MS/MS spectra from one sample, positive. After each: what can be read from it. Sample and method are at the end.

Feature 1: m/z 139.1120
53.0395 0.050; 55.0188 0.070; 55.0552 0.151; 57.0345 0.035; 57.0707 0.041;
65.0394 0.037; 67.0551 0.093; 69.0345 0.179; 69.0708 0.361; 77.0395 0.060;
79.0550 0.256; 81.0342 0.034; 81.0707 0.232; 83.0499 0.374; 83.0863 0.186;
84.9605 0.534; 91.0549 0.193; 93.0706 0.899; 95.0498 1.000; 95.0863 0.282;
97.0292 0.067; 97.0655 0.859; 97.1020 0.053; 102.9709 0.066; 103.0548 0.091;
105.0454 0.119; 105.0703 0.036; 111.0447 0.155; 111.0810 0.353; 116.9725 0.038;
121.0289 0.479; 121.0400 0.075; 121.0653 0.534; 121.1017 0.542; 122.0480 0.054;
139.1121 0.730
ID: Ion formula C9H15O+; adduct and structure open. Retention 10.3 min.
Peaks:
  53.0395 C4H5+
  55.0188 C3H3O+
  55.0552 C4H7+
  57.0707 C4H9+
  67.0551 C5H7+
  69.0345 C4H5O+
  69.0708 C5H9+
  77.0395 C6H5+
  79.0550 C6H7+
  81.0707 C6H9+
  83.0499 C5H7O+
  83.0863 C6H11+
  91.0549 C7H7+
  93.0706 C7H9+
  95.0498 C6H7O+
  95.0863 C7H11+
  97.0655 C6H9O+
  97.1020 C7H13+
  111.0810 C7H11O+
  121.1017 C9H13+
  139.1121 precursor

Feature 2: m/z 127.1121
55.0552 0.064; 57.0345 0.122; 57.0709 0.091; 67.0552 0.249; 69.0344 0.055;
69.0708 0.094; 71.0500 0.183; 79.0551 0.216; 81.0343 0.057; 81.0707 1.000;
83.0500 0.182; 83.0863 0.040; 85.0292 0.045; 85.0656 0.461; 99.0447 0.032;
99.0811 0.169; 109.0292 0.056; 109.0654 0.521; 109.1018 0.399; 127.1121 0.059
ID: Likely formula C8H14O ([M+H]+, ion C8H15O+). Retention 10.3 min.
Peaks:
  55.0552 C4H7+
  57.0345 C3H5O+
  57.0709 C4H9+
  67.0552 C5H7+
  69.0344 C4H5O+
  69.0708 C5H9+
  71.0500 C4H7O+
  79.0551 C6H7+
  81.0707 C6H9+
  83.0500 C5H7O+
  85.0656 C5H9O+
  99.0811 C6H11O+
  109.1018 C8H13+
  127.1121 precursor

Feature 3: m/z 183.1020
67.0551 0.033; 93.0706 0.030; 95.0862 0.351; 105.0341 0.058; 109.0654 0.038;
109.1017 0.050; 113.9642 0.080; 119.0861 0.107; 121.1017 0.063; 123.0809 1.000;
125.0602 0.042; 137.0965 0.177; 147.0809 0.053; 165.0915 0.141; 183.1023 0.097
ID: Ion formula C10H15O3+; adduct and structure open. Retention 10.3 min.
Peaks:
  95.0862 C7H11+
  105.0341 C7H5O+
  109.1017 C8H13+
  119.0861 C9H11+
  121.1017 C9H13+
  123.0809 C8H11O+
  125.0602 C7H9O2+
  137.0965 C9H13O+
  147.0809 C10H11O+
  165.0915 C10H13O2+
  183.1023 precursor

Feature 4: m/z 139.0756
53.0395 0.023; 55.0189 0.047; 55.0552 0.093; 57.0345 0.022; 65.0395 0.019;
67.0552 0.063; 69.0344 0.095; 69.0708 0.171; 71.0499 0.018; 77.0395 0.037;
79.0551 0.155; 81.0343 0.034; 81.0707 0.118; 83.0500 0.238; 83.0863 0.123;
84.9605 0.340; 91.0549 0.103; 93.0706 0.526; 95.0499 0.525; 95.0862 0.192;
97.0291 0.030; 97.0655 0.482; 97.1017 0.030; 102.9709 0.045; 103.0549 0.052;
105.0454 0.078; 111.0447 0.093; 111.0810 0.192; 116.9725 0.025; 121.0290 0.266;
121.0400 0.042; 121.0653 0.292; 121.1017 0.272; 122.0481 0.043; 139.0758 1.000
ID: Ion formula C8H11O2+; adduct and structure open. Retention 10.3 min.
Peaks:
  53.0395 C4H5+
  55.0189 C3H3O+
  55.0552 C4H7+
  57.0345 C3H5O+
  67.0552 C5H7+
  69.0344 C4H5O+
  69.0708 C5H9+
  77.0395 C6H5+
  79.0551 C6H7+
  81.0343 C5H5O+
  81.0707 C6H9+
  83.0500 C5H7O+
  83.0863 C6H11+
  91.0549 C7H7+
  93.0706 C7H9+
  95.0499 C6H7O+
  95.0862 C7H11+
  97.0291 C5H5O2+
  97.0655 C6H9O+
  103.0549 C8H7+
  111.0447 C6H7O2+
  111.0810 C7H11O+
  121.0653 C8H9O+
  139.0758 precursor

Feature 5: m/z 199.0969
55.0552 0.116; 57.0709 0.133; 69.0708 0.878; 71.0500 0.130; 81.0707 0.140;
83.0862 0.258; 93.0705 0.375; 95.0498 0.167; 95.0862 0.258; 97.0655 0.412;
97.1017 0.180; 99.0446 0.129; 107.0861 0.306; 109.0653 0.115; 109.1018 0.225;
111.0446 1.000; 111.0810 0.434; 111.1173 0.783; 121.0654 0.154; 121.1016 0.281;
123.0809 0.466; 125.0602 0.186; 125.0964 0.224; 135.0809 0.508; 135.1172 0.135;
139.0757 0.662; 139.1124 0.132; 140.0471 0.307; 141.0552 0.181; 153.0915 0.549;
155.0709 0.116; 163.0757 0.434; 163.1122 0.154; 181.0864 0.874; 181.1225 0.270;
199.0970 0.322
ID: Ion formula C10H15O4+; adduct and structure open. Retention 10.3 min.
Peaks:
  55.0552 C4H7+
  57.0709 C4H9+
  69.0708 C5H9+
  71.0500 C4H7O+
  81.0707 C6H9+
  83.0862 C6H11+
  93.0705 C7H9+
  95.0498 C6H7O+
  95.0862 C7H11+
  97.0655 C6H9O+
  97.1017 C7H13+
  99.0446 C5H7O2+
  107.0861 C8H11+
  109.0653 C7H9O+
  109.1018 C8H13+
  111.0446 C6H7O2+
  111.0810 C7H11O+
  111.1173 C8H15+
  121.0654 C8H9O+
  121.1016 C9H13+
  123.0809 C8H11O+
  125.0602 C7H9O2+
  125.0964 C8H13O+
  135.0809 C9H11O+
  139.0757 C8H11O2+
  140.0471 C7H8O3+•
  141.0552 C7H9O3+
  153.0915 C9H13O2+
  155.0709 C8H11O3+
  163.0757 C10H11O2+
  181.0864 C10H13O3+
  199.0970 precursor

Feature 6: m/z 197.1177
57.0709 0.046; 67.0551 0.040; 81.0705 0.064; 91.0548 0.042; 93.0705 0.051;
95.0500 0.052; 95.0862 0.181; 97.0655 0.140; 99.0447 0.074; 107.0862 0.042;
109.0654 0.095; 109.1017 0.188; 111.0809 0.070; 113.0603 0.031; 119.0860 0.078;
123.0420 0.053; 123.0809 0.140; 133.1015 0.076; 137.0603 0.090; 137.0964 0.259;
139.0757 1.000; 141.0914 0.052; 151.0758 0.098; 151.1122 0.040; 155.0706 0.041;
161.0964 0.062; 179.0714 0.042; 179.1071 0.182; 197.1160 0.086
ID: Ion formula C11H17O3+; adduct and structure open. Retention 10.3 min.
Peaks:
  57.0709 C4H9+
  81.0705 C6H9+
  91.0548 C7H7+
  93.0705 C7H9+
  95.0500 C6H7O+
  95.0862 C7H11+
  97.0655 C6H9O+
  99.0447 C5H7O2+
  107.0862 C8H11+
  109.0654 C7H9O+
  109.1017 C8H13+
  111.0809 C7H11O+
  119.0860 C9H11+
  123.0809 C8H11O+
  133.1015 C10H13+
  137.0603 C8H9O2+
  137.0964 C9H13O+
  139.0757 C8H11O2+
  141.0914 C8H13O2+
  151.0758 C9H11O2+
  151.1122 C10H15O+
  155.0706 C8H11O3+
  161.0964 C11H13O+
  179.1071 C11H15O2+

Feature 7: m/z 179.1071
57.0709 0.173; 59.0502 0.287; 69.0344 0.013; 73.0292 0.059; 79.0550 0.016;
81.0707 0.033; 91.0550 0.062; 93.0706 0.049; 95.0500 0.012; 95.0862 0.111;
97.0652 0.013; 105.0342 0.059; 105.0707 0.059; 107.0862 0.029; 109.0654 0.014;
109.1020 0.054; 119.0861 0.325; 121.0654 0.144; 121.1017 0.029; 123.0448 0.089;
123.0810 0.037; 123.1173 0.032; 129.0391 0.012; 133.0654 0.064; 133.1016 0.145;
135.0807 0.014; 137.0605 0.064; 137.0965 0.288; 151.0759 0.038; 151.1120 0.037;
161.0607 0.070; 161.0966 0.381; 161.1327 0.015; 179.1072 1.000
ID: Ion formula C11H15O2+; adduct and structure open. Co-elutes with scan 6, which gives this ion as a fragment: possibly formed in the source. Retention 10.3 min.
Peaks:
  57.0709 C4H9+
  59.0502 C3H7O+
  73.0292 C3H5O2+
  79.0550 C6H7+
  81.0707 C6H9+
  91.0550 C7H7+
  93.0706 C7H9+
  95.0862 C7H11+
  105.0342 C7H5O+
  105.0707 C8H9+
  107.0862 C8H11+
  109.1020 C8H13+
  119.0861 C9H11+
  121.0654 C8H9O+
  121.1017 C9H13+
  123.0448 C7H7O2+
  123.0810 C8H11O+
  123.1173 C9H15+
  133.0654 C9H9O+
  133.1016 C10H13+
  137.0605 C8H9O2+
  137.0965 C9H13O+
  151.0759 C9H11O2+
  151.1120 C10H15O+
  161.0966 C11H13O+
  179.1072 precursor

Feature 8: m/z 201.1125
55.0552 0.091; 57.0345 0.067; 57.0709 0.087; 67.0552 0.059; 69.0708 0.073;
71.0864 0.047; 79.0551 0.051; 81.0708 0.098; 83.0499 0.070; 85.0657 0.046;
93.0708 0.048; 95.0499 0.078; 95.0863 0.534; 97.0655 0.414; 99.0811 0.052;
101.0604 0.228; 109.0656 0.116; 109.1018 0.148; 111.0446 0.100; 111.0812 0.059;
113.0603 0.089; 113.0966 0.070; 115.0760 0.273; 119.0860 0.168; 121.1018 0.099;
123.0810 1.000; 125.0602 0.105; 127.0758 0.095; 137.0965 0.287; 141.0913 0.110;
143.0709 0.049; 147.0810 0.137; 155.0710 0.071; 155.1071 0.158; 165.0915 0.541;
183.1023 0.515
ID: Ion formula C10H17O4+; adduct and structure open. Retention 10.3 min.
Peaks:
  55.0552 C4H7+
  57.0345 C3H5O+
  57.0709 C4H9+
  67.0552 C5H7+
  69.0708 C5H9+
  71.0864 C5H11+
  79.0551 C6H7+
  81.0708 C6H9+
  83.0499 C5H7O+
  85.0657 C5H9O+
  93.0708 C7H9+
  95.0499 C6H7O+
  95.0863 C7H11+
  97.0655 C6H9O+
  99.0811 C6H11O+
  101.0604 C5H9O2+
  109.0656 C7H9O+
  109.1018 C8H13+
  111.0446 C6H7O2+
  111.0812 C7H11O+
  113.0603 C6H9O2+
  113.0966 C7H13O+
  115.0760 C6H11O2+
  119.0860 C9H11+
  121.1018 C9H13+
  123.0810 C8H11O+
  125.0602 C7H9O2+
  127.0758 C7H11O2+
  137.0965 C9H13O+
  141.0913 C8H13O2+
  143.0709 C7H11O3+
  147.0810 C10H11O+
  155.0710 C8H11O3+
  155.1071 C9H15O2+
  165.0915 C10H13O2+
  183.1023 C10H15O3+

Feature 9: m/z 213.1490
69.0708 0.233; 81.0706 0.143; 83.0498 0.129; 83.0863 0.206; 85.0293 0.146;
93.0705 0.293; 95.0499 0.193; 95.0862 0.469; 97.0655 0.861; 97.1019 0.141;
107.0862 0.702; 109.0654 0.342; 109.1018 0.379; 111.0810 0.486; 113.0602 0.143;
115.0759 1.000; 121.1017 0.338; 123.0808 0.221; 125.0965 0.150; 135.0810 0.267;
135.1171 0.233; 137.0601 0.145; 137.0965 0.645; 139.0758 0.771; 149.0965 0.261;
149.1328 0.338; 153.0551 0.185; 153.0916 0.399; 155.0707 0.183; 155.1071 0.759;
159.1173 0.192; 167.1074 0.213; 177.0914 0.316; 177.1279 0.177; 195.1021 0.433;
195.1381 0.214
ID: Likely formula C12H20O3 ([M+H]+, ion C12H21O3+). Retention 10.3 min.
Peaks:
  69.0708 C5H9+
  81.0706 C6H9+
  83.0498 C5H7O+
  83.0863 C6H11+
  85.0293 C4H5O2+
  93.0705 C7H9+
  95.0499 C6H7O+
  95.0862 C7H11+
  97.0655 C6H9O+
  97.1019 C7H13+
  107.0862 C8H11+
  109.0654 C7H9O+
  109.1018 C8H13+
  111.0810 C7H11O+
  113.0602 C6H9O2+
  115.0759 C6H11O2+
  121.1017 C9H13+
  123.0808 C8H11O+
  125.0965 C8H13O+
  135.0810 C9H11O+
  135.1171 C10H15+
  137.0965 C9H13O+
  139.0758 C8H11O2+
  149.0965 C10H13O+
  149.1328 C11H17+
  153.0916 C9H13O2+
  155.0707 C8H11O3+
  155.1071 C9H15O2+
  159.1173 C12H15+
  167.1074 C10H15O2+
  177.1279 C12H17O+

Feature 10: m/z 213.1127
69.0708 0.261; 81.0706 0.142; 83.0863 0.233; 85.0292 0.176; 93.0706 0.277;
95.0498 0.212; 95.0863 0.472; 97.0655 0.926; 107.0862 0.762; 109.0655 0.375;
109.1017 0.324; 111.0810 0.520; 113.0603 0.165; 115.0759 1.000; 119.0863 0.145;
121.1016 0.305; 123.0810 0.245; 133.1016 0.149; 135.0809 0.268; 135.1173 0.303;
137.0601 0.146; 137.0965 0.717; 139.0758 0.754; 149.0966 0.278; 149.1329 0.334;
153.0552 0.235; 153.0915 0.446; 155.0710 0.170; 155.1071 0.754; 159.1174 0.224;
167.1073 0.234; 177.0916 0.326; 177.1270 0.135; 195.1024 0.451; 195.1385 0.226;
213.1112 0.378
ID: Ion formula C11H17O4+; adduct and structure open. Retention 10.3 min.
Peaks:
  69.0708 C5H9+
  81.0706 C6H9+
  83.0863 C6H11+
  85.0292 C4H5O2+
  93.0706 C7H9+
  95.0498 C6H7O+
  95.0863 C7H11+
  97.0655 C6H9O+
  107.0862 C8H11+
  109.0655 C7H9O+
  109.1017 C8H13+
  111.0810 C7H11O+
  113.0603 C6H9O2+
  115.0759 C6H11O2+
  119.0863 C9H11+
  121.1016 C9H13+
  123.0810 C8H11O+
  133.1016 C10H13+
  135.0809 C9H11O+
  135.1173 C10H15+
  137.0601 C8H9O2+
  137.0965 C9H13O+
  139.0758 C8H11O2+
  149.0966 C10H13O+
  153.0552 C8H9O3+
  153.0915 C9H13O2+
  155.0710 C8H11O3+
  155.1071 C9H15O2+
  167.1073 C10H15O2+
  177.0916 C11H13O2+
  195.1024 C11H15O3+
  213.1112 precursor

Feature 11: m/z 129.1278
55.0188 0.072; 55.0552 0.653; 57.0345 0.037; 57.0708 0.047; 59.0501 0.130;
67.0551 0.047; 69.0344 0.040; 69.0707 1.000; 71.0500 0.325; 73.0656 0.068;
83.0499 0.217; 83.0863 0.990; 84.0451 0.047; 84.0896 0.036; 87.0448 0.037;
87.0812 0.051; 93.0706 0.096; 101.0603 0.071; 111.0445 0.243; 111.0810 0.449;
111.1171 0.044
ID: Likely formula C8H16O ([M+H]+, ion C8H17O+). Retention 10.3 min.
Chance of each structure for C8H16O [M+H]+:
  1-Octen-3-ol, C=CC(O)CCCCC: 11%
  3,4-dimethylhexanal, CCC(C)C(C)CC=O: 3%
  something else: 86%
Peaks:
  55.0552 C4H7+
  57.0708 C4H9+
  59.0501 C3H7O+
  67.0551 C5H7+
  69.0707 C5H9+
  71.0500 C4H7O+
  73.0656 C4H9O+
  83.0863 C6H11+
  87.0812 C5H11O+
  111.1171 C8H15+

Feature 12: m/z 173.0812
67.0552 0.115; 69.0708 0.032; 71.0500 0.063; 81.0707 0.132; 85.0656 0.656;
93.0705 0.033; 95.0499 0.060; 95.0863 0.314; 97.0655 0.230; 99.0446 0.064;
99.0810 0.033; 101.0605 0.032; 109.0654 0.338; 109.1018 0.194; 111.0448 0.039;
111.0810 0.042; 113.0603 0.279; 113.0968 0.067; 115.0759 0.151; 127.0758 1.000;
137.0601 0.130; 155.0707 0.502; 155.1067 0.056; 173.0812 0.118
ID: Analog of 2-((1S)-1-Hydroxypentyl)-4-methoxy-2,3-dihydropyran-6-one (CCCCC(O)C1CC(OC)=CC(=O)O1); mass difference -42.0470, -C3H6. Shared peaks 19, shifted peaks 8. So [M+H]+ of C8H12O4. The formula is firmer than the structure. Retention 10.3 min.
Peaks:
  67.0552 C5H7+
  69.0708 C5H9+
  71.0500 C4H7O+
  81.0707 C6H9+
  85.0656 C5H9O+
  93.0705 C7H9+
  95.0499 C6H7O+
  95.0863 C7H11+
  97.0655 C6H9O+
  99.0446 C5H7O2+
  99.0810 C6H11O+
  109.0654 C7H9O+
  111.0448 C6H7O2+
  111.0810 C7H11O+
  113.0603 C6H9O2+
  127.0758 C7H11O2+
  137.0601 C8H9O2+
  155.0707 C8H11O3+
  173.0812 precursor

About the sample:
Source given for the study: C57BL/6
Acquired on: Q-Exactive
Study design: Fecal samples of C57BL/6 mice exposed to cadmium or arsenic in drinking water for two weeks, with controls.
Run details: method: nanoLC Q-Exactive positive DDA
Title: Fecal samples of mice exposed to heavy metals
